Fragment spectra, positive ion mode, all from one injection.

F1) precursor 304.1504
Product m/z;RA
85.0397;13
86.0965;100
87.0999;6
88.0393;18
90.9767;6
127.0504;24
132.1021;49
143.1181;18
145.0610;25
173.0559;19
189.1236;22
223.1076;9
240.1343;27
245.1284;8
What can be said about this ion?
Likely formula C12H21N3O6 ([M+H]+, ion C12H22N3O6+). Likely class: Polypeptides. (p = 0.98). Retention time: 0.9 min.
Peak formulas, by exact mass: 240.1343 = C11H18N3O3+ (loss of CH2O2 + H2O); 223.1076 = C11H15N2O3+ (loss of CH7NO3); 189.1236 = C8H17N2O3+; 173.0559 = C6H9N2O4+; 145.0610 = C5H9N2O3+; 143.1181 = C7H15N2O+; 132.1021 = C6H14NO2+; 127.0504 = C5H7N2O2+; 88.0393 = C3H6NO2+; 86.0965 = C5H12N+; 85.0397 = C3H5N2O+
Candidates for C12H21N3O6 [M+H]+, with the chance of each: Asp-Gly-Leu, CC(C)CC(NC(=O)CNC(=O)C(N)CC(=O)O)C(=O)O 0.16; Asp-Gly-Ile, CCC(C)C(NC(=O)CNC(=O)C(N)CC(=O)O)C(=O)O 0.09; something else 0.75

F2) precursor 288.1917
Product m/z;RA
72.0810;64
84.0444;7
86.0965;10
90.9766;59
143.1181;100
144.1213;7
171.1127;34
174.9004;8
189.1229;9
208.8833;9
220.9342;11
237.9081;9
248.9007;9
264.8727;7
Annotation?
Likely formula C13H25N3O4 ([M+H]+, ion C13H26N3O4+). (p = 0.96). Retention time: 0.9 min.
Peak formulas, by exact mass: 189.1229 = C8H17N2O3+ (loss of C5H9NO); 171.1127 = C8H15N2O2+; 143.1181 = C7H15N2O+; 86.0965 = C5H12N+; 84.0444 = C4H6NO+; 72.0810 = C4H10N+
Candidates for C13H25N3O4 [M+H]+, with the chance of each: Ala-Val-Val, CC(N)C(=O)NC(C(=O)NC(C(=O)O)C(C)C)C(C)C 0.33; something else 0.67

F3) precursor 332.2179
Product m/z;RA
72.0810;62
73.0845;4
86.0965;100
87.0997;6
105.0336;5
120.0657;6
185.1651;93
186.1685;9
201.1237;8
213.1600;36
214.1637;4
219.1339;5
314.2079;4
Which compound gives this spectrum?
Likely formula C15H29N3O5 ([M+H]+, ion C15H30N3O5+). (p = 0.99). Retention time: 0.9 min.
Peak formulas, by exact mass: 219.1339 = C9H19N2O4+; 213.1600 = C11H21N2O2+; 201.1237 = C9H17N2O3+; 185.1651 = C10H21N2O+; 120.0657 = C4H10NO3+; 105.0336 = C7H5O+; 86.0965 = C5H12N+; 72.0810 = C4H10N+
Candidates for C15H29N3O5 [M+H]+, with the chance of each: Leu-Val-Thr, CC(C)CC(N)C(=O)NC(C(=O)NC(C(=O)O)C(C)O)C(C)C 0.09; Ile-Val-Thr, CCC(C)C(N)C(=O)NC(C(=O)NC(C(=O)O)C(C)O)C(C)C 0.03; something else 0.88

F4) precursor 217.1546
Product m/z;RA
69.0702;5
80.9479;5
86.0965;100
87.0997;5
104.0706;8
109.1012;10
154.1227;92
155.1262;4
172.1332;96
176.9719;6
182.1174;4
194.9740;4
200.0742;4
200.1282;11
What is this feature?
Ion formula C10H21N2O3+; adduct and structure open. Likely class: Carboxylic acids and derivatives. (p = 0.99). Retention time: 1.3 min.
Peak formulas, by exact mass: 200.1282 = C10H18NO3+ (loss of NH3); 182.1174 = C10H16NO2+ (loss of H2O + NH3); 172.1332 = C9H18NO2+ (loss of CH3NO); 154.1227 = C9H16NO+ (loss of CH5NO2); 109.1012 = C8H13+; 104.0706 = C4H10NO2+; 86.0965 = C5H12N+; 69.0702 = C5H9+

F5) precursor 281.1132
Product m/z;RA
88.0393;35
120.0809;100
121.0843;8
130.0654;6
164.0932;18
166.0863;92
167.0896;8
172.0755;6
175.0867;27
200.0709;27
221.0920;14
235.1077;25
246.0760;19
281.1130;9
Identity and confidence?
[M+H]+, C13H16N2O5, NC(CC(=O)O)C(O)=NC(Cc1ccccc1)C(=O)O, Asp-Phe [level 2] No standard was run, so an isomer is possible. Class: Organic acids and derivatives / Carboxylic acids and derivatives. Retention time: 1.1 min.
Peak formulas, by exact mass: 281.1130 = C13H17N2O5+ (precursor); 246.0760 = C13H12NO4+ (loss of H2O + NH3); 235.1077 = C12H15N2O3+ (loss of CH2O2); 221.0920 = C11H13N2O3+ from *C(N)C(O)=NC(Cc1ccccc1)C(=O)O; 200.0709 = C12H10NO2+ (loss of CH7NO3); 175.0867 = C10H11N2O+; 172.0755 = C11H10NO+; 166.0863 = C9H12NO2+; 130.0654 = C9H8N+; 120.0809 = C8H10N+ phenylalanine immonium; 88.0393 = C3H6NO2+

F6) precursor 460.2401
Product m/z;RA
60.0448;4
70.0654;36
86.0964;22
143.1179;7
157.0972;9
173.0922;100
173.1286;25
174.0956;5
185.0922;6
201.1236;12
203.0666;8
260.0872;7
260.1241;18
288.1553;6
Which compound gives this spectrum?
Likely formula C19H33N5O8 ([M+H]+, ion C19H34N5O8+). Likely class: Polypeptides. (p = 0.96). Retention time: 0.9 min.
Peak formulas, by exact mass: 288.1553 = C12H22N3O5+; 260.1241 = C10H18N3O5+; 260.0872 = C9H14N3O6+; 203.0666 = C7H11N2O5+; 201.1236 = C9H17N2O3+; 185.0922 = C8H13N2O3+; 173.1286 = C8H17N2O2+; 173.0922 = C7H13N2O3+; 157.0972 = C7H13N2O2+; 143.1179 = C7H15N2O+; 86.0964 = C5H12N+; 70.0654 = C4H8N+; 60.0448 = C2H6NO+

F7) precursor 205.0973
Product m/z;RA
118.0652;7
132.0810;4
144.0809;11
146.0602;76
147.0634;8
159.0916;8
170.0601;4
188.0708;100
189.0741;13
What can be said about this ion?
C11H12N2O2, seen as [M+H]+. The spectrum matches Tryptophan, NC(Cc1c[nH]c2ccccc12)C(=O)O (MSI level 2). Could also be O=C(O)CNCc1c[nH]c2ccccc12. Class: Organoheterocyclic compounds / Indoles and derivatives. Retention time: 1.1 min.
Peak formulas, by exact mass: 188.0708 = C11H10NO2+ (loss of NH3); 170.0601 = C11H8NO+ (loss of H2O + NH3); 159.0916 = C10H11N2+ (loss of CH2O2); 146.0602 = C9H8NO+ (loss of C2H5NO); 144.0809 = C10H10N+ (loss of CH3NO2); 132.0810 = C9H10N+ (loss of C2H3NO2); 118.0652 = C8H8N+ (loss of C3H5NO2)

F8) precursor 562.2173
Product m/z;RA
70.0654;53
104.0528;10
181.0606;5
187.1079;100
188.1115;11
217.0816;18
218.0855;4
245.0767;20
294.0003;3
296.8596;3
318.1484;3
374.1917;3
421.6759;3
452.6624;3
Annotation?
Likely formula C22H35N5O10S ([M+H]+, ion C22H36N5O10S+). Likely class: Polypeptides. (p = 0.98). Retention time: 1.5 min.
Peak formulas, by exact mass: 245.0767 = C9H13N2O6+; 217.0816 = C8H13N2O5+; 187.1079 = C8H15N2O3+; 181.0606 = C8H9N2O3+; 104.0528 = C4H10NS+; 70.0654 = C4H8N+
Candidates for C22H35N5O10S [M+H]+, with the chance of each: CSCCC(NC(=O)C(CCC(=O)O)NC(=O)C(N)CC(=O)O)C(=O)N1CCCC1C(=O)NC(C)C(=O)O (in silico) 0.16; something else 0.84

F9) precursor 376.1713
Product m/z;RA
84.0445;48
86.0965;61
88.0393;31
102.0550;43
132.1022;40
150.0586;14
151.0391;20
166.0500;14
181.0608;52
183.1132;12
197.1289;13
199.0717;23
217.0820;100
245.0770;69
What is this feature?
Likely formula C15H25N3O8 ([M+H]+, ion C15H26N3O8+). Likely class: Polypeptides. (p = 0.95). Retention time: 1.0 min.
Peak formulas, by exact mass: 245.0770 = C9H13N2O6+; 217.0820 = C8H13N2O5+; 199.0717 = C8H11N2O4+; 197.1289 = C10H17N2O2+; 183.1132 = C9H15N2O2+; 181.0608 = C8H9N2O3+; 166.0500 = C8H8NO3+; 151.0391 = C8H7O3+; 132.1022 = C6H14NO2+; 102.0550 = C4H8NO2+; 88.0393 = C3H6NO2+; 86.0965 = C5H12N+; 84.0445 = C4H6NO+
Candidates for C15H25N3O8 [M+H]+, with the chance of each: Asp-Glu-Leu, CC(C)CC(NC(=O)C(CCC(=O)O)NC(=O)C(N)CC(=O)O)C(=O)O 0.10; Asp-Glu-Ile, CCC(C)C(NC(=O)C(CCC(=O)O)NC(=O)C(N)CC(=O)O)C(=O)O 0.07; Glu-Asp-Ile, CCC(C)C(NC(=O)C(CC(=O)O)NC(=O)C(N)CCC(=O)O)C(=O)O 0.04; something else 0.79

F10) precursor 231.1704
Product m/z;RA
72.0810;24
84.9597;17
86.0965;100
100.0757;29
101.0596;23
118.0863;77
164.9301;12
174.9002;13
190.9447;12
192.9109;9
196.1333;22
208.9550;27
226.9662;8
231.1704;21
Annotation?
Likely formula C11H22N2O3 ([M+H]+, ion C11H23N2O3+). Likely class: Carboxylic acids and derivatives. (p = 0.96). Retention time: 1.5 min.
Peak formulas, by exact mass: 231.1704 = C11H23N2O3+ (precursor); 196.1333 = C11H18NO2+ (loss of H2O + NH3); 118.0863 = C5H12NO2+; 101.0596 = C5H9O2+; 100.0757 = C5H10NO+; 86.0965 = C5H12N+; 72.0810 = C4H10N+

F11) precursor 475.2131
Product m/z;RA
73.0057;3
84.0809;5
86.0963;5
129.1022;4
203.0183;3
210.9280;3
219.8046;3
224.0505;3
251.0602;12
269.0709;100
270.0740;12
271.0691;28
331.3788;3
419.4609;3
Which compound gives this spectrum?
Unassigned. Retention time: 1.2 min.

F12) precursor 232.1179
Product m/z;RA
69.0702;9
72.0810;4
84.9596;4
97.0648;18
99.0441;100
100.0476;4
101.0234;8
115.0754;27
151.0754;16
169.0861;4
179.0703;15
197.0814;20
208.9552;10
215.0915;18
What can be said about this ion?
Likely formula C10H14O5 ([M+NH4]+, ion C10H18NO5+). (p = 0.98). Retention time: 1.7 min.
Peak formulas, by exact mass: 215.0915 = C10H15O5+ (loss of NH3); 197.0814 = C10H13O4+ (loss of H2O + NH3); 179.0703 = C10H11O3+ (loss of 2 H2O + NH3); 151.0754 = C9H11O2+ (loss of CH7NO3); 115.0754 = C6H11O2+; 101.0234 = C4H5O3+; 99.0441 = C5H7O2+; 97.0648 = C6H9O+; 69.0702 = C5H9+
Candidates for C10H14O5 [M+NH4]+, with the chance of each: 5-(2-methyl-5-oxooxolan-2-yl)-4-oxopentanoic acid, CC1(CC(=O)CCC(=O)O)CCC(=O)O1 0.21; O=C1CCC(=O)OC2(O)CCCCC2O1 0.12; CC1OC(=O)CCC(=O)CC(O)C2OC12 0.05; CC(=O)CCC(=O)CC(=O)CCC(=O)O (in silico) 0.04; CC12CCCC(CCC(=O)O)(O1)C(=O)O2 0.03; something else 0.55

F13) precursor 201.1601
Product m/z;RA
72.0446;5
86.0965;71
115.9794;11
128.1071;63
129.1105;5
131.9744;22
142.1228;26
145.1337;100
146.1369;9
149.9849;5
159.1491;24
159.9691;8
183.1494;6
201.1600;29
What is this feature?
[M+H]+ of C10H20N2O2; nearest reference CCC(=O)NCCCCCNC(C)=O, or a close isomer. Retention time: 1.4 min.
Peak formulas, by exact mass: 201.1600 = C10H21N2O2+ (precursor); 183.1494 = C10H19N2O+ (loss of H2O); 159.1491 = C8H19N2O+ (loss of C2H2O); 145.1337 = C7H17N2O+ (loss of C3H4O); 142.1228 = C8H16NO+ (loss of C2H5NO); 128.1071 = C7H14NO+ (loss of C3H7NO); 86.0965 = C5H12N+; 72.0446 = C3H6NO+

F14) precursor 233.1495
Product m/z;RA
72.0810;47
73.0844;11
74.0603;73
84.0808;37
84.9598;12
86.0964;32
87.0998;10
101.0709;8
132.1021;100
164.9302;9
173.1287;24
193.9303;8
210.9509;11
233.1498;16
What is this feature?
Likely formula C10H20N2O4 ([M+H]+, ion C10H21N2O4+). Likely class: Carboxylic acids and derivatives. (p = 0.97). Retention time: 1.0 min.
Peak formulas, by exact mass: 233.1498 = C10H21N2O4+ (precursor); 173.1287 = C8H17N2O2+ (loss of C2H4O2); 132.1021 = C6H14NO2+; 101.0709 = C4H9N2O+; 86.0964 = C5H12N+; 84.0808 = C5H10N+; 74.0603 = C3H8NO+; 72.0810 = C4H10N+
Candidates for C10H20N2O4 [M+H]+, with the chance of each: COC(=O)C(NC(=O)C(N)C(C)O)C(C)C (in silico) 0.23; something else 0.77

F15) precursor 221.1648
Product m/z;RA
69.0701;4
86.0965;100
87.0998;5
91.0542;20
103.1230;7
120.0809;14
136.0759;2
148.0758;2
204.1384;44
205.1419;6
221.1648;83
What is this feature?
Ion formula C13H21N2O+; adduct and structure open. Likely class: Benzene and substituted derivatives. (p = 1.00). Retention time: 1.8 min.
Peak formulas, by exact mass: 221.1648 = C13H21N2O+ (precursor); 204.1384 = C13H18NO+ (loss of NH3); 120.0809 = C8H10N+; 103.1230 = C5H15N2+; 91.0542 = C7H7+; 86.0965 = C5H12N+; 69.0701 = C5H9+

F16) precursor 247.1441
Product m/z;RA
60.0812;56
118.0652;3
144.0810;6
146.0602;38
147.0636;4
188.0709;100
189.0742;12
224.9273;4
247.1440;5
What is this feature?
C14H18N2O2, seen as [M+H]+. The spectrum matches Hypaphorine, [nH]1cc(CC(C(=O)[O-])[N+](C)(C)C)c2ccccc12 (MSI level 2). Belongs to Carboxylic acids and derivatives. Retention time: 1.7 min.
Peak formulas, by exact mass: 247.1440 = C14H19N2O2+ (precursor); 188.0709 = C11H10NO2+ (loss of C3H9N); 146.0602 = C9H8NO+; 144.0810 = C10H10N+; 118.0652 = C8H8N+ from *c1c[nH]c2ccccc12; 60.0812 = C3H10N+ protonated trimethylamine

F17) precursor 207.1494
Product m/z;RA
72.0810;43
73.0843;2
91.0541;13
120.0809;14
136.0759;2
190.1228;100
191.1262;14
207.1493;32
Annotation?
Ion formula C12H19N2O+; adduct and structure open. Likely class: Benzene and substituted derivatives. (p = 1.00). Retention time: 1.1 min.
Peak formulas, by exact mass: 207.1493 = C12H19N2O+ (precursor); 190.1228 = C12H16NO+ (loss of NH3); 120.0809 = C8H10N+ (loss of C4H9NO); 91.0541 = C7H7+; 72.0810 = C4H10N+

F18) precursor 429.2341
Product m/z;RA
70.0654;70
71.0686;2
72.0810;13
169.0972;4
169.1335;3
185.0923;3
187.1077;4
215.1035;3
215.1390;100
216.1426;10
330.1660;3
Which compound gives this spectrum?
Likely formula C19H32N4O7 ([M+H]+, ion C19H33N4O7+). Likely class: Polypeptides. (p = 1.00). Retention time: 1.5 min.
Peak formulas, by exact mass: 215.1390 = C10H19N2O3+; 187.1077 = C8H15N2O3+; 169.0972 = C8H13N2O2+; 72.0810 = C4H10N+; 70.0654 = C4H8N+
Candidates for C19H32N4O7 [M+H]+, with the chance of each: CC(C)C(N)C(=O)NC(CC(=O)O)C(=O)N1CCCC1C(=O)NC(C(=O)O)C(C)C (in silico) 0.22; something else 0.78

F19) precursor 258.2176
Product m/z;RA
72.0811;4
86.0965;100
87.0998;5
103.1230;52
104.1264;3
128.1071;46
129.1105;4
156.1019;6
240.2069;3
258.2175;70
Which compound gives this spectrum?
Likely formula C13H27N3O2 ([M+H]+, ion C13H28N3O2+). Likely class: Carboxylic acids and derivatives. (p = 0.98). Retention time: 1.2 min.
Peak formulas, by exact mass: 258.2175 = C13H28N3O2+ (precursor); 156.1019 = C8H14NO2+; 128.1071 = C7H14NO+; 103.1230 = C5H15N2+; 86.0965 = C5H12N+
Candidates for C13H27N3O2 [M+H]+, with the chance of each: CC(=O)NC(CC(C)C)C(=O)NCCCCCN (in silico) 0.10; CCC(C)C(NC(C)=O)C(=O)NCCCCCN (in silico) 0.08; something else 0.82

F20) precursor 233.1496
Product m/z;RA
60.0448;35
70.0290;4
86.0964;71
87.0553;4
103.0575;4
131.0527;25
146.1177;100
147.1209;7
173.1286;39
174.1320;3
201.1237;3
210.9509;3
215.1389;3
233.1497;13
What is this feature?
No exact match. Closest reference: Ser-Ile, CCC(C)C(NC(=O)C(N)CO)C(=O)O ([M+H]+ 219.1339), shifted by +14.0157 (+CH2). Formula C10H20N2O4, [M+H]+. The formula is firmer than the structure. Retention time: 1.9 min.
Peak formulas, by exact mass: 233.1497 = C10H21N2O4+ (precursor); 215.1389 = C10H19N2O3+ (loss of H2O); 201.1237 = C9H17N2O3+ (loss of CH4O); 173.1286 = C8H17N2O2+ (loss of C2H4O2); 146.1177 = C7H16NO2+ (loss of C3H5NO2); 87.0553 = C3H7N2O+; 86.0964 = C5H12N+; 60.0448 = C2H6NO+

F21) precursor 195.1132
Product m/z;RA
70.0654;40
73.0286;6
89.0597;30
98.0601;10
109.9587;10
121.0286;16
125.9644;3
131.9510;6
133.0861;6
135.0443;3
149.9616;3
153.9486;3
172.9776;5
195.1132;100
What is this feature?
Likely formula C10H14N2O2 ([M+H]+, ion C10H15N2O2+). Likely class: Carboxylic acids and derivatives. (p = 0.92). Retention time: 0.9 min.
Peak formulas, by exact mass: 195.1132 = C10H15N2O2+ (precursor); 135.0443 = C8H7O2+ (loss of C2H8N2); 121.0286 = C7H5O2+ (loss of C3H10N2); 98.0601 = C5H8NO+ (loss of C5H7NO); 73.0286 = C3H5O2+; 70.0654 = C4H8N+
Candidates for C10H14N2O2 [M+H]+, with the chance of each: O=C1C2CCCN2C(=O)C2CCCN12 0.50; C=CCC1NC(=O)C2CCCN2C1=O 0.04; O=C1NC2(CCC2)C(=O)N2CCCC12 0.03; something else 0.43

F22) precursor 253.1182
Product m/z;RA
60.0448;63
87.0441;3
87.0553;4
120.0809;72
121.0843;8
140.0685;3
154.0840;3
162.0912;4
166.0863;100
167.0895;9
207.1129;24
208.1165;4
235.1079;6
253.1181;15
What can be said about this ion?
Putatively Ser-phe (C12H16N2O4, [M+H]+): NC(CO)C(=O)NC(Cc1ccccc1)C(=O)O Regioisomers cannot be ruled out by MS2. Belongs to Carboxylic acids and derivatives. Retention time: 0.9 min.
Peak formulas, by exact mass: 253.1181 = C12H17N2O4+ (precursor); 235.1079 = C12H15N2O3+ (loss of H2O); 207.1129 = C11H15N2O2+ (loss of CH2O2); 166.0863 = C9H12NO2+ from *NC(Cc1ccccc1)C(=O)O; 162.0912 = C10H12NO+ (loss of C2H5NO3); 120.0809 = C8H10N+ phenylalanine immonium; 87.0553 = C3H7N2O+; 60.0448 = C2H6NO+

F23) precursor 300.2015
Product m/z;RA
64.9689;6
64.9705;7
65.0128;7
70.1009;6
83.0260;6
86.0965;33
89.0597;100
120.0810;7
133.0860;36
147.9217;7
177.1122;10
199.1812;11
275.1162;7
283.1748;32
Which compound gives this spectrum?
Ion formula C12H30NO7+; adduct and structure open. Likely class: Organooxygen compounds. (p = 1.00). Retention time: 1.8 min.
Peak formulas, by exact mass: 283.1748 = C12H27O7+ (loss of NH3); 133.0860 = C6H13O3+; 89.0597 = C4H9O2+

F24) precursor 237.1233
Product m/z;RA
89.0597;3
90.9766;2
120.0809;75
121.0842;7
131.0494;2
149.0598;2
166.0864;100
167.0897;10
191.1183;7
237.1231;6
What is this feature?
Ion formula C12H17N2O3+; adduct and structure open. Likely class: Carboxylic acids and derivatives. (p = 1.00). Retention time: 1.0 min.
Peak formulas, by exact mass: 237.1231 = C12H17N2O3+ (precursor); 191.1183 = C11H15N2O+ (loss of CH2O2); 166.0864 = C9H12NO2+ (loss of C3H5NO); 120.0809 = C8H10N+
Candidates for C12H16N2O3 [M+H]+, with the chance of each: Ala-phe, CC(N)C(=O)NC(Cc1ccccc1)C(=O)O 0.29; 2-(ethylcarbamoylamino)-3-phenylpropanoic acid, CCNC(=O)NC(Cc1ccccc1)C(=O)O 0.08; beta-Ala-Phe, NCCC(=O)NC(Cc1ccccc1)C(=O)O 0.03; something else 0.60

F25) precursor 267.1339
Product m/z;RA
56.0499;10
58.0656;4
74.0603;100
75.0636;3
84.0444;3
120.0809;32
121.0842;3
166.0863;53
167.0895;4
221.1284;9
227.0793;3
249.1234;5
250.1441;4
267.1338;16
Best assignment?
Level 2: H-Thr-Phe-OH | C13H18N2O4 | [M+H]+ | NC(C(=O)NC(Cc1ccccc1)C(=O)O)C(C)O. Belongs to Carboxylic acids and derivatives. Retention time: 1.1 min.
Peak formulas, by exact mass: 267.1338 = C13H19N2O4+ (precursor); 249.1234 = C13H17N2O3+ (loss of H2O); 221.1284 = C12H17N2O2+ (loss of CH2O2); 166.0863 = C9H12NO2+ from *NC(Cc1ccccc1)C(=O)O; 120.0809 = C8H10N+ phenylalanine immonium; 84.0444 = C4H6NO+; 74.0603 = C3H8NO+; 58.0656 = C3H8N+; 56.0499 = C3H6N+

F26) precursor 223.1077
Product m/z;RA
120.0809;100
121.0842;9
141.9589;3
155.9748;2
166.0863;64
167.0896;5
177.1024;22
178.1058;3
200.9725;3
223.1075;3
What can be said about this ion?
C11H14N2O3, seen as [M+H]+. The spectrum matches Glycyl-L-phenylalanine, NCC(=O)NC(Cc1ccccc1)C(=O)O (MSI level 2). Compound class: Organic acids and derivatives > Carboxylic acids and derivatives. Retention time: 1.0 min.
Peak formulas, by exact mass: 223.1075 = C11H15N2O3+ (precursor); 177.1024 = C10H13N2O+ (loss of CH2O2); 166.0863 = C9H12NO2+ from *NC(Cc1ccccc1)C(=O)O; 120.0809 = C8H10N+ phenylalanine immonium

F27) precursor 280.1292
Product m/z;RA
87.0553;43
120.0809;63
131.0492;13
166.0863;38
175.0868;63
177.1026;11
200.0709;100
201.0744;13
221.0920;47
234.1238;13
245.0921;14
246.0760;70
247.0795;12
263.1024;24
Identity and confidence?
Putatively asparaginyl-phenylalanine (C13H17N3O4, [M+H]+): NC(=O)CC(N)C(=O)NC(Cc1ccccc1)C(=O)O. Compound class: Carboxylic acids and derivatives. Retention time: 0.9 min.
Peak formulas, by exact mass: 263.1024 = C13H15N2O4+ (loss of NH3); 245.0921 = C13H13N2O3+ (loss of H2O + NH3); 234.1238 = C12H16N3O2+ (loss of CH2O2); 221.0920 = C11H13N2O3+ from *C(N)C(=O)NC(Cc1ccccc1)C(=O)O; 200.0709 = C12H10NO2+ (loss of CH8N2O2); 177.1026 = C10H13N2O+; 175.0868 = C10H11N2O+; 166.0863 = C9H12NO2+ from *NC(Cc1ccccc1)C(=O)O; 131.0492 = C9H7O+; 120.0809 = C8H10N+ phenylalanine immonium; 87.0553 = C3H7N2O+

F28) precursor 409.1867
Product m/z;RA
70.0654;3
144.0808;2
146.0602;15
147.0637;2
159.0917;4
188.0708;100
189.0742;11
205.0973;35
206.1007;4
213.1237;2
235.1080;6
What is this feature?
Ion formula C22H25N4O4+; adduct and structure open. Likely class: Indoles and derivatives. (p = 0.99). Retention time: 1.1 min.
Peak formulas, by exact mass: 235.1080 = C12H15N2O3+; 205.0973 = C11H13N2O2+; 188.0708 = C11H10NO2+; 146.0602 = C9H8NO+
Candidates for C11H12N2O2 [2M+H]+, with the chance of each: Tryptophan, NC(Cc1c[nH]c2ccccc12)C(=O)O 0.30; something else 0.70

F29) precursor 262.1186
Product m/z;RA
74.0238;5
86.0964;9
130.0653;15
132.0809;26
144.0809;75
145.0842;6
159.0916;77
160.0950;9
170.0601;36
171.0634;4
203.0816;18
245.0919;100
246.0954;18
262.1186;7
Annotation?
Trp-gly, C13H15N3O3, [M+H]+, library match (level 2). SMILES NC(Cc1c[nH]c2ccccc12)C(=O)NCC(=O)O. Belongs to Organic acids and derivatives / Carboxylic acids and derivatives. Retention time: 1.3 min.
Peak formulas, by exact mass: 262.1186 = C13H16N3O3+ (precursor); 245.0919 = C13H13N2O3+ (loss of NH3); 203.0816 = C11H11N2O2+ (loss of C2H5NO); 170.0601 = C11H8NO+ (loss of C2H8N2O2); 159.0916 = C10H11N2+ tryptophan immonium; 144.0809 = C10H10N+; 132.0809 = C9H10N+ from *Cc1c[nH]c2ccccc12; 130.0653 = C9H8N+ indolylmethyl (quinolinium); 74.0238 = C2H4NO2+

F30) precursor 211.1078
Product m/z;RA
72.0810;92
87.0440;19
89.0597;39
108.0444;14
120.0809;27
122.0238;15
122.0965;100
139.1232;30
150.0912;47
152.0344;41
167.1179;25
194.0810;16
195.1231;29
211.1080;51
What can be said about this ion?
Likely formula C10H14N2O3 ([M+H]+, ion C10H15N2O3+). (p = 0.87). Retention time: 1.5 min.
Peak formulas, by exact mass: 211.1080 = C10H15N2O3+ (precursor); 194.0810 = C10H12NO3+ (loss of NH3); 167.1179 = C9H15N2O+ (loss of CO2); 152.0344 = C7H6NO3+ (loss of C3H9N); 150.0912 = C9H12NO+ (loss of CH3NO2); 139.1232 = C8H15N2+ (loss of C2O3); 122.0965 = C8H12N+ (loss of C2H3NO3); 122.0238 = C6H4NO2+ (loss of C4H11NO); 120.0809 = C8H10N+ (loss of C2H5NO3); 108.0444 = C6H6NO+; 89.0597 = C4H9O2+; 87.0440 = C4H7O2+; 72.0810 = C4H10N+
Candidates for C10H14N2O3 [M+H]+, with the chance of each: NCCCCn1c(C=O)ccc1C(=O)O (in silico) 0.12; something else 0.88

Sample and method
Species: Homo sapiens
MS platform: Q Exactive
Preparation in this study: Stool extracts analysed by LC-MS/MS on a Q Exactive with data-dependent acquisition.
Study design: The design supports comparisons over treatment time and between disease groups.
Time: week 1
Material: feces
Clinical group: Crohn's disease
Project: Untargeted Metabolomics Samples UCSD
